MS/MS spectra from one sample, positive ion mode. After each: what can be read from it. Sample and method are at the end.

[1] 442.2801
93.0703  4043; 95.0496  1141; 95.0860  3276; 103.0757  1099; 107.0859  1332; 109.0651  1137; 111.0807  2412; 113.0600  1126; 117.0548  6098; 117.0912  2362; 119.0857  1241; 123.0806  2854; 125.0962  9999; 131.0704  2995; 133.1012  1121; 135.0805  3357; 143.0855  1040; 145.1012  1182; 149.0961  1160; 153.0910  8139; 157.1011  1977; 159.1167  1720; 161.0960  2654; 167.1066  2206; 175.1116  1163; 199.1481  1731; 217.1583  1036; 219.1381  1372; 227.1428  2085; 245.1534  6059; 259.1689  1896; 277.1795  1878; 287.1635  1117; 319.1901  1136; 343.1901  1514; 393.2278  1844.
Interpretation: C23H40NO7+; most likely C23H36O7 as [M+NH4]+. No structure assigned. Estimated probability 0.94. Retention time: 407 s.
Assigned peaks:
393.2278 C22H33O6+
343.1901 C21H27O4+
277.1795 C17H25O3+
227.1428 C16H19O+
219.1381 C14H19O2+
217.1583 C15H21O+
199.1481 C15H19+
175.1116 C12H15O+
167.1066 C10H15O2+
161.0960 C11H13O+
159.1167 C12H15+
157.1011 C12H13+
153.0910 C9H13O2+
143.0855 C11H11+
131.0704 C6H11O3+
125.0962 C8H13O+
119.0857 C9H11+
117.0912 C6H13O2+
117.0548 C5H9O3+
113.0600 C6H9O2+
111.0807 C7H11O+
109.0651 C7H9O+
107.0859 C8H11+
103.0757 C5H11O2+
95.0860 C7H11+
95.0496 C6H7O+
93.0703 C7H9+

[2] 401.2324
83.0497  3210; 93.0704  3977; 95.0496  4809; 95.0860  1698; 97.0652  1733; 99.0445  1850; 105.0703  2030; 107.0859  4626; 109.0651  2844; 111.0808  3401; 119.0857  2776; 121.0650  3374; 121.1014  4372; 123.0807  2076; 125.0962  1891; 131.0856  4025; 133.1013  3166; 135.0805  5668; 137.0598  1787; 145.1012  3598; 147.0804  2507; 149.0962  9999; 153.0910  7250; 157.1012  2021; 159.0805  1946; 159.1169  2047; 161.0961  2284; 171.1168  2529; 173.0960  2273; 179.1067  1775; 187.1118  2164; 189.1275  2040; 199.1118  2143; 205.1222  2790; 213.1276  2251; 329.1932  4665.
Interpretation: Composition C24H33O5+; not identified further. Estimated probability 1.00. Retention time: 403 s.
Assigned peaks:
213.1276 C15H17O+
205.1222 C13H17O2+
199.1118 C14H15O+
189.1275 C13H17O+
187.1118 C13H15O+
179.1067 C11H15O2+
173.0960 C12H13O+
171.1168 C13H15+
161.0961 C11H13O+
159.1169 C12H15+
159.0805 C11H11O+
157.1012 C12H13+
153.0910 C9H13O2+
147.0804 C10H11O+
137.0598 C8H9O2+
131.0856 C10H11+
125.0962 C8H13O+
121.0650 C8H9O+
119.0857 C9H11+
111.0808 C7H11O+
109.0651 C7H9O+
107.0859 C8H11+
105.0703 C8H9+
99.0445 C5H7O2+
97.0652 C6H9O+
95.0860 C7H11+
95.0496 C6H7O+
93.0704 C7H9+
83.0497 C5H7O+

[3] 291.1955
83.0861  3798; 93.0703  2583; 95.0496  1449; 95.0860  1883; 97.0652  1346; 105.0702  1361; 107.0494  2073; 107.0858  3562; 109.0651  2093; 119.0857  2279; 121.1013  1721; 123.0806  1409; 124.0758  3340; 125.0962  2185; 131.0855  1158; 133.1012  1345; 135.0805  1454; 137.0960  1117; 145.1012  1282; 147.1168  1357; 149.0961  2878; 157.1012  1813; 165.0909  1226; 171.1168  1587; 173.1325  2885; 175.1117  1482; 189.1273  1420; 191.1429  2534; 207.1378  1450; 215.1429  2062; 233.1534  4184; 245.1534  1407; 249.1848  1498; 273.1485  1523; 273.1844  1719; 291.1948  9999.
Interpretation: Composition C18H27O3+; not identified further. Estimated probability 0.99. Retention time: 405 s.
Assigned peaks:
291.1948 C18H27O3+ (precursor)
273.1844 C18H25O2+
249.1848 C16H25O2+
245.1534 C16H21O2+
233.1534 C15H21O2+
215.1429 C15H19O+
207.1378 C13H19O2+
191.1429 C13H19O+
189.1273 C13H17O+
175.1117 C12H15O+
173.1325 C13H17+
171.1168 C13H15+
165.0909 C10H13O2+
157.1012 C12H13+
147.1168 C11H15+
137.0960 C9H13O+
131.0855 C10H11+
125.0962 C8H13O+
119.0857 C9H11+
109.0651 C7H9O+
107.0858 C8H11+
107.0494 C7H7O+
105.0702 C8H9+
97.0652 C6H9O+
95.0860 C7H11+
95.0496 C6H7O+
93.0703 C7H9+
83.0861 C6H11+

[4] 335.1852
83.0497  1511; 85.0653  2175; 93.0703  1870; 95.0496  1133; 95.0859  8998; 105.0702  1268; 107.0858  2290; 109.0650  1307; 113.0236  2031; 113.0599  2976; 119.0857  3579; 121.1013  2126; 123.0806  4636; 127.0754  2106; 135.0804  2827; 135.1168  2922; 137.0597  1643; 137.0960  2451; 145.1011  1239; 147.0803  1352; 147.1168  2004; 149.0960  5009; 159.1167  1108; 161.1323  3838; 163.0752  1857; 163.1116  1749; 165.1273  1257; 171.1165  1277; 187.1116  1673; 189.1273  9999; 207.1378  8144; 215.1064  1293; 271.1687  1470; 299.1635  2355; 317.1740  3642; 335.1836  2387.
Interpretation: Composition C19H27O5+; not identified further. Estimated probability 0.92. Retention time: 409 s.
Assigned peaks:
335.1836 C19H27O5+ (precursor)
271.1687 C18H23O2+
215.1064 C14H15O2+
207.1378 C13H19O2+
189.1273 C13H17O+
187.1116 C13H15O+
171.1165 C13H15+
165.1273 C11H17O+
163.1116 C11H15O+
163.0752 C10H11O2+
161.1323 C12H17+
159.1167 C12H15+
147.1168 C11H15+
147.0803 C10H11O+
137.0960 C9H13O+
137.0597 C8H9O2+
135.1168 C10H15+
127.0754 C7H11O2+
119.0857 C9H11+
113.0599 C6H9O2+
113.0236 C5H5O3+
109.0650 C7H9O+
107.0858 C8H11+
105.0702 C8H9+
95.0859 C7H11+
95.0496 C6H7O+
93.0703 C7H9+
85.0653 C5H9O+
83.0497 C5H7O+

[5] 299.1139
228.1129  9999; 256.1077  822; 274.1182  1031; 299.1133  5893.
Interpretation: C15H15N4O3+; most likely C15H14N4O3 as [M+H]+. No structure assigned. Estimated probability 0.80. Retention time: 403 s.
Assigned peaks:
299.1133 C15H15N4O3+ (precursor)
256.1077 C14H14N3O2+
228.1129 C13H14N3O+

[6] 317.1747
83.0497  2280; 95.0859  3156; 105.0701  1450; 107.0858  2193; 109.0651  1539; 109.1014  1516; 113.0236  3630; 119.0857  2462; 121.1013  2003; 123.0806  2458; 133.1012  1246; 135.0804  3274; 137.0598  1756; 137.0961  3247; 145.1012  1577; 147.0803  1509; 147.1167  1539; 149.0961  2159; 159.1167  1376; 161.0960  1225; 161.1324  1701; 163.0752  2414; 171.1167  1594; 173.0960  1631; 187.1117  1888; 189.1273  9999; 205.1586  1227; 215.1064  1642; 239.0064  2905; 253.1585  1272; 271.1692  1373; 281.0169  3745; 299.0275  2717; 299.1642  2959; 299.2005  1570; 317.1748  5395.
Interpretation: Composition C19H25O4+; not identified further. Estimated probability 1.00. Retention time: 409 s.
Assigned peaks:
317.1748 C19H25O4+ (precursor)
299.1642 C19H23O3+
271.1692 C18H23O2+
253.1585 C18H21O+
215.1064 C14H15O2+
205.1586 C14H21O+
189.1273 C13H17O+
187.1117 C13H15O+
173.0960 C12H13O+
171.1167 C13H15+
163.0752 C10H11O2+
161.1324 C12H17+
161.0960 C11H13O+
159.1167 C12H15+
147.1167 C11H15+
147.0803 C10H11O+
137.0961 C9H13O+
137.0598 C8H9O2+
119.0857 C9H11+
113.0236 C5H5O3+
109.1014 C8H13+
109.0651 C7H9O+
107.0858 C8H11+
105.0701 C8H9+
95.0859 C7H11+
83.0497 C5H7O+

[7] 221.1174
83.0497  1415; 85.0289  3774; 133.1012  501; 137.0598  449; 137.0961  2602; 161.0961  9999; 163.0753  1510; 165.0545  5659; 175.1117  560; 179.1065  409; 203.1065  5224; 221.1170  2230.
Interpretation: Composition C13H17O3+; not identified further. Estimated probability 1.00. Retention time: 399 s.
Assigned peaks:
221.1170 C13H17O3+ (precursor)
203.1065 C13H15O2+
179.1065 C11H15O2+
175.1117 C12H15O+
165.0545 C9H9O3+
163.0753 C10H11O2+
161.0961 C11H13O+
137.0961 C9H13O+
137.0598 C8H9O2+
85.0289 C4H5O2+
83.0497 C5H7O+

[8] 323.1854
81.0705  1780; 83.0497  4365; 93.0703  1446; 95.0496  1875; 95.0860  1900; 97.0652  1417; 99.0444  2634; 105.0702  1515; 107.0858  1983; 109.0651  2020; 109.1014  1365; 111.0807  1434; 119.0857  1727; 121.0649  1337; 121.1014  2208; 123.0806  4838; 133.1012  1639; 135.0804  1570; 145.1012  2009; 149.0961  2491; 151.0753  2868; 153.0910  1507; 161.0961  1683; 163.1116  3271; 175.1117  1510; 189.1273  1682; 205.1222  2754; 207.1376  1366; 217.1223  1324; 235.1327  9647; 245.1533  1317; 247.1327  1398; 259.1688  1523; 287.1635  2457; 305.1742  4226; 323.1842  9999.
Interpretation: Composition C18H27O5+; not identified further. Estimated probability 1.00. Retention time: 404 s.
Assigned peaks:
323.1842 C18H27O5+ (precursor)
305.1742 C18H25O4+
259.1688 C17H23O2+
247.1327 C15H19O3+
245.1533 C16H21O2+
235.1327 C14H19O3+
217.1223 C14H17O2+
207.1376 C13H19O2+
205.1222 C13H17O2+
189.1273 C13H17O+
175.1117 C12H15O+
163.1116 C11H15O+
161.0961 C11H13O+
153.0910 C9H13O2+
151.0753 C9H11O2+
121.0649 C8H9O+
119.0857 C9H11+
111.0807 C7H11O+
109.1014 C8H13+
109.0651 C7H9O+
107.0858 C8H11+
105.0702 C8H9+
99.0444 C5H7O2+
97.0652 C6H9O+
95.0860 C7H11+
95.0496 C6H7O+
93.0703 C7H9+
83.0497 C5H7O+
81.0705 C6H9+

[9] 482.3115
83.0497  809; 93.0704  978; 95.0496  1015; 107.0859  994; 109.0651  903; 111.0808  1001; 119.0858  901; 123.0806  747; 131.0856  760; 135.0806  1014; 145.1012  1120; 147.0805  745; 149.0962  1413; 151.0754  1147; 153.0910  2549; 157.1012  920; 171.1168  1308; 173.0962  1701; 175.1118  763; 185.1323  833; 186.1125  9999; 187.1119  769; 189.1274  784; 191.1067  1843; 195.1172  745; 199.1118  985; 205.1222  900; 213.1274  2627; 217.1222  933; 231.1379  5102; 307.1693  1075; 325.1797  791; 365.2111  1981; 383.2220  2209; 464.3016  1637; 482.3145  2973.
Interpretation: Composition C26H44NO7+; not identified further. Estimated probability 0.95. Retention time: 408 s.
Assigned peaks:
482.3145 C26H44NO7+ (precursor)
464.3016 C26H42NO6+
383.2220 C24H31O4+
365.2111 C24H29O3+
231.1379 C15H19O2+
217.1222 C14H17O2+
213.1274 C15H17O+
205.1222 C13H17O2+
199.1118 C14H15O+
195.1172 C15H15+
191.1067 C12H15O2+
189.1274 C13H17O+
187.1119 C13H15O+
186.1125 C9H16NO3+
185.1323 C14H17+
175.1118 C12H15O+
173.0962 C12H13O+
171.1168 C13H15+
157.1012 C12H13+
153.0910 C9H13O2+
151.0754 C9H11O2+
147.0805 C10H11O+
131.0856 C10H11+
119.0858 C9H11+
111.0808 C7H11O+
109.0651 C7H9O+
107.0859 C8H11+
95.0496 C6H7O+
93.0704 C7H9+
83.0497 C5H7O+

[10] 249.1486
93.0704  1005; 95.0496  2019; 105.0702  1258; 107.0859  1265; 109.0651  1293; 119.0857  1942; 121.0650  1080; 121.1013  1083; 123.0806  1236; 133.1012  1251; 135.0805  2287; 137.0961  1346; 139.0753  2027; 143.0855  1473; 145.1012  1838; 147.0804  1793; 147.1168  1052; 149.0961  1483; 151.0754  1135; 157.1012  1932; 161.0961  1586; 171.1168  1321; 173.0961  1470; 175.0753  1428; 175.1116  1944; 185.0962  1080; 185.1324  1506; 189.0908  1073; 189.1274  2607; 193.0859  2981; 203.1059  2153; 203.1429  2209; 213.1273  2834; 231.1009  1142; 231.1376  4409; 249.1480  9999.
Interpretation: Composition C15H21O3+; not identified further. Estimated probability 1.00. Retention time: 398 s.
Assigned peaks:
249.1480 C15H21O3+ (precursor)
231.1376 C15H19O2+
213.1273 C15H17O+
203.1429 C14H19O+
193.0859 C11H13O3+
189.1274 C13H17O+
189.0908 C12H13O2+
185.1324 C14H17+
185.0962 C13H13O+
175.1116 C12H15O+
175.0753 C11H11O2+
173.0961 C12H13O+
171.1168 C13H15+
161.0961 C11H13O+
157.1012 C12H13+
151.0754 C9H11O2+
147.1168 C11H15+
147.0804 C10H11O+
143.0855 C11H11+
139.0753 C8H11O2+
137.0961 C9H13O+
121.0650 C8H9O+
119.0857 C9H11+
109.0651 C7H9O+
107.0859 C8H11+
105.0702 C8H9+
95.0496 C6H7O+
93.0704 C7H9+

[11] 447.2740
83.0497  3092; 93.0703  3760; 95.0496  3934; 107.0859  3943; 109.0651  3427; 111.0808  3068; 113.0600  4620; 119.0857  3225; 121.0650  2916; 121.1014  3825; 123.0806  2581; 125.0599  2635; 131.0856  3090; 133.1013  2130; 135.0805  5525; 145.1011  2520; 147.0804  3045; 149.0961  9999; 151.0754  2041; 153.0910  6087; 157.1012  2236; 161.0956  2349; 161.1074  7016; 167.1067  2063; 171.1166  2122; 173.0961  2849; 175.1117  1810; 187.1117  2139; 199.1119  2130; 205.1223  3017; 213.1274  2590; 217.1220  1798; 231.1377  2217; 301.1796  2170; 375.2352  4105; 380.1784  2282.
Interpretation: Composition C26H39O6+; not identified further. Estimated probability 1.00. Retention time: 408 s.
Assigned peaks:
301.1796 C19H25O3+
231.1377 C15H19O2+
217.1220 C14H17O2+
213.1274 C15H17O+
205.1223 C13H17O2+
199.1119 C14H15O+
187.1117 C13H15O+
175.1117 C12H15O+
173.0961 C12H13O+
171.1166 C13H15+
167.1067 C10H15O2+
161.0956 C11H13O+
157.1012 C12H13+
153.0910 C9H13O2+
151.0754 C9H11O2+
147.0804 C10H11O+
131.0856 C10H11+
125.0599 C7H9O2+
121.0650 C8H9O+
119.0857 C9H11+
113.0600 C6H9O2+
111.0808 C7H11O+
109.0651 C7H9O+
107.0859 C8H11+
95.0496 C6H7O+
93.0703 C7H9+
83.0497 C5H7O+

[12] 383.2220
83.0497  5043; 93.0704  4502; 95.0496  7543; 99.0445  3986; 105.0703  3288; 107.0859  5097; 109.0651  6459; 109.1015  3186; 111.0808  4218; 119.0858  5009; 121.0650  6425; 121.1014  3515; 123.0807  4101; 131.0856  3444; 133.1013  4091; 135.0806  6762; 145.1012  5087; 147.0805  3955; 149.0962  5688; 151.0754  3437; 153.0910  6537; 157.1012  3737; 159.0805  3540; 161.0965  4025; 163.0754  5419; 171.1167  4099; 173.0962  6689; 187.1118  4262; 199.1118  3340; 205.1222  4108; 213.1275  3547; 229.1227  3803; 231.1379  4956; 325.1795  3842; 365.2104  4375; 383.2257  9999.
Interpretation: Unassigned. Retention time: 401 s.

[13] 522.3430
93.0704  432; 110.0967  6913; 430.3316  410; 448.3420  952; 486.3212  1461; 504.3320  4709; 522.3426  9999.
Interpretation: Composition C29H48NO7+; not identified further. Estimated probability 1.00. Retention time: 404 s.
Assigned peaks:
522.3426 C29H48NO7+ (precursor)
504.3320 C29H46NO6+
486.3212 C29H44NO5+
448.3420 C27H46NO4+
430.3316 C27H44NO3+
110.0967 C7H12N+
93.0704 C7H9+

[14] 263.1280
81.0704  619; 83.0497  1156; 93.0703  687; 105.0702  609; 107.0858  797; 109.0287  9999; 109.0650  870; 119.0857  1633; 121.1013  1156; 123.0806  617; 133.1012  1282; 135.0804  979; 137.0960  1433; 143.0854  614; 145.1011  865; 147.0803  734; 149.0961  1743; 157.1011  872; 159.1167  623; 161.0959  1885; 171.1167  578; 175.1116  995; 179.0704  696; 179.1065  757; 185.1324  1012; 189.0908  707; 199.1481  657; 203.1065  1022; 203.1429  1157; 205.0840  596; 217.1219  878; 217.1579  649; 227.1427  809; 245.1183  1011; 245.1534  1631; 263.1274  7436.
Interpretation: Composition C15H19O4+; not identified further. Estimated probability 1.00. Retention time: 402 s.
Assigned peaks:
263.1274 C15H19O4+ (precursor)
245.1183 C15H17O3+
217.1219 C14H17O2+
203.1065 C13H15O2+
189.0908 C12H13O2+
185.1324 C14H17+
179.1065 C11H15O2+
179.0704 C10H11O3+
175.1116 C12H15O+
171.1167 C13H15+
161.0959 C11H13O+
159.1167 C12H15+
157.1011 C12H13+
147.0803 C10H11O+
143.0854 C11H11+
137.0960 C9H13O+
119.0857 C9H11+
109.0650 C7H9O+
109.0287 C6H5O2+
107.0858 C8H11+
105.0702 C8H9+
93.0703 C7H9+
83.0497 C5H7O+
81.0704 C6H9+

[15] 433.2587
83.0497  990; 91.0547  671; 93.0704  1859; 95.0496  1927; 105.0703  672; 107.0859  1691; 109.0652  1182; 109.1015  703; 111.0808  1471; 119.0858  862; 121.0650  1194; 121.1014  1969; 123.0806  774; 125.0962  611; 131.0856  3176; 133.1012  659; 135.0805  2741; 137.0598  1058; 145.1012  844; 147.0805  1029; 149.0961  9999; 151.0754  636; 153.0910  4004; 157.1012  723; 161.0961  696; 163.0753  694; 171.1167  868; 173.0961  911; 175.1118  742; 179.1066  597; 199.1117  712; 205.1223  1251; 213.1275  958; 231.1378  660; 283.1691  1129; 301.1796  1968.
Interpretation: Composition C25H37O6+; not identified further. Estimated probability 1.00. Retention time: 397 s.
Assigned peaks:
301.1796 C19H25O3+
283.1691 C19H23O2+
231.1378 C15H19O2+
213.1275 C15H17O+
205.1223 C13H17O2+
199.1117 C14H15O+
179.1066 C11H15O2+
175.1118 C12H15O+
173.0961 C12H13O+
171.1167 C13H15+
163.0753 C10H11O2+
161.0961 C11H13O+
157.1012 C12H13+
153.0910 C9H13O2+
151.0754 C9H11O2+
147.0805 C10H11O+
137.0598 C8H9O2+
131.0856 C10H11+
125.0962 C8H13O+
121.0650 C8H9O+
119.0858 C9H11+
111.0808 C7H11O+
109.1015 C8H13+
109.0652 C7H9O+
107.0859 C8H11+
105.0703 C8H9+
95.0496 C6H7O+
93.0704 C7H9+
91.0547 C7H7+
83.0497 C5H7O+

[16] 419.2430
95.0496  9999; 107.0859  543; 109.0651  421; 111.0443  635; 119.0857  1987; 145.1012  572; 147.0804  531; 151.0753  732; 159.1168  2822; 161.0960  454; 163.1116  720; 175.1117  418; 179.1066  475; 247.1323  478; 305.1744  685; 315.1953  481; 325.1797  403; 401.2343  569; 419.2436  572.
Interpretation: Composition C24H35O6+; not identified further. Estimated probability 1.00. Retention time: 408 s.
Assigned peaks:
419.2436 C24H35O6+ (precursor)
325.1797 C21H25O3+
315.1953 C20H27O3+
305.1744 C18H25O4+
247.1323 C15H19O3+
179.1066 C11H15O2+
175.1117 C12H15O+
163.1116 C11H15O+
161.0960 C11H13O+
159.1168 C12H15+
151.0753 C9H11O2+
147.0804 C10H11O+
119.0857 C9H11+
111.0443 C6H7O2+
109.0651 C7H9O+
107.0859 C8H11+
95.0496 C6H7O+

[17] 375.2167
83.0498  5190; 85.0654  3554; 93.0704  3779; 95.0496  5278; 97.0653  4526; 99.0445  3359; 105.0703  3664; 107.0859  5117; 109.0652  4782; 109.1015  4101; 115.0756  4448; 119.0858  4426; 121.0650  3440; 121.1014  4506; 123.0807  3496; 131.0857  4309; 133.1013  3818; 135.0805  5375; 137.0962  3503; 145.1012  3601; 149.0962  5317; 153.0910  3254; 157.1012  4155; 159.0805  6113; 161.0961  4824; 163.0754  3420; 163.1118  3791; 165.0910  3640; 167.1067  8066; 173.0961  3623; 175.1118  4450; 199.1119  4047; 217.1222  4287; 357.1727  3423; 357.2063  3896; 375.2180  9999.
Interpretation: Composition C22H31O5+; not identified further. Estimated probability 1.00. Retention time: 406 s.
Assigned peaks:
375.2180 C22H31O5+ (precursor)
357.2063 C22H29O4+
217.1222 C14H17O2+
199.1119 C14H15O+
175.1118 C12H15O+
173.0961 C12H13O+
167.1067 C10H15O2+
165.0910 C10H13O2+
163.1118 C11H15O+
163.0754 C10H11O2+
161.0961 C11H13O+
159.0805 C11H11O+
157.1012 C12H13+
153.0910 C9H13O2+
137.0962 C9H13O+
131.0857 C10H11+
121.0650 C8H9O+
119.0858 C9H11+
115.0756 C6H11O2+
109.1015 C8H13+
109.0652 C7H9O+
107.0859 C8H11+
105.0703 C8H9+
99.0445 C5H7O2+
97.0653 C6H9O+
95.0496 C6H7O+
93.0704 C7H9+
85.0654 C5H9O+
83.0498 C5H7O+

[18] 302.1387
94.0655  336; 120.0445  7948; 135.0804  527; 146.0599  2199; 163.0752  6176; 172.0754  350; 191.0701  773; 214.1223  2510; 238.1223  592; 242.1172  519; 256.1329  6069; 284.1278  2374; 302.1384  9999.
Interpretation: C17H20NO4+; most likely C17H19NO4 as [M+H]+. No structure assigned. Estimated probability 0.86. Retention time: 407 s.
Assigned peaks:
302.1384 C17H20NO4+ (precursor)
284.1278 C17H18NO3+
256.1329 C16H18NO2+
242.1172 C15H16NO2+
238.1223 C16H16NO+
214.1223 C14H16NO+
191.0701 C11H11O3+
172.0754 C11H10NO+
163.0752 C10H11O2+
146.0599 C9H8NO+
120.0445 C7H6NO+
94.0655 C6H8N+

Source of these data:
Organism listed for the study: Bacillariophyta
Instrument: Q Exactive
Preparation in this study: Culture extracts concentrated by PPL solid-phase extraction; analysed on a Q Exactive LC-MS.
Extract: PPL solid-phase extraction
Project: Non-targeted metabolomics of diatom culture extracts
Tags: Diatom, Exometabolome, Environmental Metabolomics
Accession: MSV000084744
